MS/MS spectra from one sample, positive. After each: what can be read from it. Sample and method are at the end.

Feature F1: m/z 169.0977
70.0660 / 58 = C4H8N+ (C4H5NO2 lost); 72.0452 / 4 = C3H6NO+ (C5H7NO lost); 81.0706 / 6 = C6H9+ (C2H4N2O2 lost); 96.0814 / 4 = C6H10N+ (C2H3NO2 lost); 98.0607 / 14 = C5H8NO+ (C3H5NO lost); 109.0655 / 12 = C7H9O+ (CH4N2O lost); 111.0447 / 3 = C6H7O2+ (C2H6N2 lost); 123.0810 / 7; 124.1126 / 8; 125.1078 / 16 = C7H13N2+ (CO2 lost); 126.1280 / 4; 140.1311 / 6; 141.1027 / 7 = C7H13N2O+ (CO lost); 169.0977 / 100 = C8H13N2O2+ precursor
Annotation: Ion formula C8H13N2O2+; adduct and structure open. (p = 1.00). It comes off at 333 s.

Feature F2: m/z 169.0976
70.0660 / 52 = C4H8N+ (C4H5NO2 lost); 72.0452 / 3 = C3H6NO+ (C5H7NO lost); 81.0708 / 7 = C6H9+ (C2H4N2O2 lost); 96.0812 / 3 = C6H10N+ (C2H3NO2 lost); 98.0607 / 10 = C5H8NO+ (C3H5NO lost); 109.0653 / 12 = C7H9O+ (CH4N2O lost); 111.0445 / 4 = C6H7O2+ (C2H6N2 lost); 123.0809 / 7; 124.1128 / 8; 125.1077 / 14 = C7H13N2+ (CO2 lost); 126.1282 / 3; 140.1309 / 3; 141.1025 / 6 = C7H13N2O+ (CO lost); 169.0975 / 100 = C8H13N2O2+ precursor
Annotation: Ion formula C8H13N2O2+; adduct and structure open. Likely class: Carboxylic acids and derivatives. (p = 1.00). It comes off at 340 s.

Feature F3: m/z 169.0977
70.0660 / 50 = C4H8N+ (C4H5NO2 lost); 72.0452 / 3 = C3H6NO+ (C5H7NO lost); 81.0706 / 5 = C6H9+ (C2H4N2O2 lost); 96.0815 / 3 = C6H10N+ (C2H3NO2 lost); 98.0607 / 13 = C5H8NO+ (C3H5NO lost); 100.1126 / 3; 109.0655 / 13 = C7H9O+ (CH4N2O lost); 111.0445 / 4 = C6H7O2+ (C2H6N2 lost); 123.0810 / 6; 124.1127 / 9; 125.1078 / 13 = C7H13N2+ (CO2 lost); 140.1311 / 4; 141.1023 / 5 = C7H13N2O+ (CO lost); 169.0976 / 100 = C8H13N2O2+ precursor
Annotation: Ion formula C8H13N2O2+; adduct and structure open. Likely class: Carboxylic acids and derivatives. (p = 1.00). It comes off at 346 s.

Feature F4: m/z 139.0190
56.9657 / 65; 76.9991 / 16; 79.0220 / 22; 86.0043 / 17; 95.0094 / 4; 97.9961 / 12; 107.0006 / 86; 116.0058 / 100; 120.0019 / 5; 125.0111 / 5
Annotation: No confident match or formula. It comes off at 357 s.

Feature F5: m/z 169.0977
70.0660 / 56 = C4H8N+ (C4H5NO2 lost); 72.0453 / 3 = C3H6NO+ (C5H7NO lost); 81.0708 / 4 = C6H9+ (C2H4N2O2 lost); 98.0608 / 12 = C5H8NO+ (C3H5NO lost); 100.1127 / 3; 109.0653 / 13 = C7H9O+ (CH4N2O lost); 111.0448 / 3 = C6H7O2+ (C2H6N2 lost); 123.0808 / 5; 124.1124 / 11; 125.1077 / 18 = C7H13N2+ (CO2 lost); 126.1282 / 4; 140.1312 / 5; 141.1025 / 7 = C7H13N2O+ (CO lost); 169.0976 / 100 = C8H13N2O2+ precursor
Annotation: Ion formula C8H13N2O2+; adduct and structure open. (p = 0.99). It comes off at 374 s.

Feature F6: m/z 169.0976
70.0660 / 49 = C4H8N+ (C4H5NO2 lost); 81.0707 / 5 = C6H9+ (C2H4N2O2 lost); 98.0608 / 14 = C5H8NO+ (C3H5NO lost); 100.1126 / 4; 109.0654 / 13 = C7H9O+ (CH4N2O lost); 111.0443 / 4 = C6H7O2+ (C2H6N2 lost); 123.0810 / 5; 124.1125 / 11; 125.1077 / 17 = C7H13N2+ (CO2 lost); 126.1280 / 5; 140.1314 / 5; 141.1023 / 6 = C7H13N2O+ (CO lost); 159.0067 / 3; 169.0975 / 100 = C8H13N2O2+ precursor
Annotation: Ion formula C8H13N2O2+; adduct and structure open. Likely class: Carboxylic acids and derivatives. (p = 1.00). It comes off at 388 s.

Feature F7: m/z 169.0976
70.0660 / 54 = C4H8N+ (C4H5NO2 lost); 81.0706 / 5 = C6H9+ (C2H4N2O2 lost); 96.0815 / 3 = C6H10N+ (C2H3NO2 lost); 98.0608 / 16 = C5H8NO+ (C3H5NO lost); 100.1126 / 5; 109.0653 / 13 = C7H9O+ (CH4N2O lost); 111.0446 / 4 = C6H7O2+ (C2H6N2 lost); 123.0808 / 6; 124.1125 / 10; 125.1076 / 19 = C7H13N2+ (CO2 lost); 126.1281 / 3; 140.1313 / 6; 141.1028 / 6 = C7H13N2O+ (CO lost); 169.0976 / 100 = C8H13N2O2+ precursor
Annotation: Ion formula C8H13N2O2+; adduct and structure open. Likely class: Carboxylic acids and derivatives. (p = 1.00). It comes off at 402 s.

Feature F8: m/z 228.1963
55.0552 / 17 = C4H7+; 67.0551 / 23 = C5H7+; 69.0707 / 19 = C5H9+; 81.0707 / 40 = C6H9+; 83.0863 / 35 = C6H11+; 95.0862 / 100 = C7H11+; 97.1018 / 25 = C7H13+; 109.1018 / 65 = C8H13+; 119.0861 / 18 = C9H11+; 128.9511 / 22; 133.1018 / 22 = C10H13+ (C3H13NO2 lost); 163.9406 / 49; 175.1485 / 61 = C13H19+ (2 H2O + NH3 lost); 193.1591 / 29 = C13H21O+ (H2O + NH3 lost)
Annotation: Ion formula C13H26NO2+; adduct and structure open. Likely class: Fatty Acyls. (p = 1.00). It comes off at 516 s.

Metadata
Organism: Bacteroides vulgatus
Acquired on: Q Exactive
Study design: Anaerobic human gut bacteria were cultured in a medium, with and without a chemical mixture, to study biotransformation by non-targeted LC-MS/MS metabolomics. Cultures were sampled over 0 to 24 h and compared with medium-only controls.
Strain: ATCC 8482
Extract: methanol-water 1:1
Method: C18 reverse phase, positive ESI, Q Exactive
Time: 0 h
Treatment: chemical mixture added
Title: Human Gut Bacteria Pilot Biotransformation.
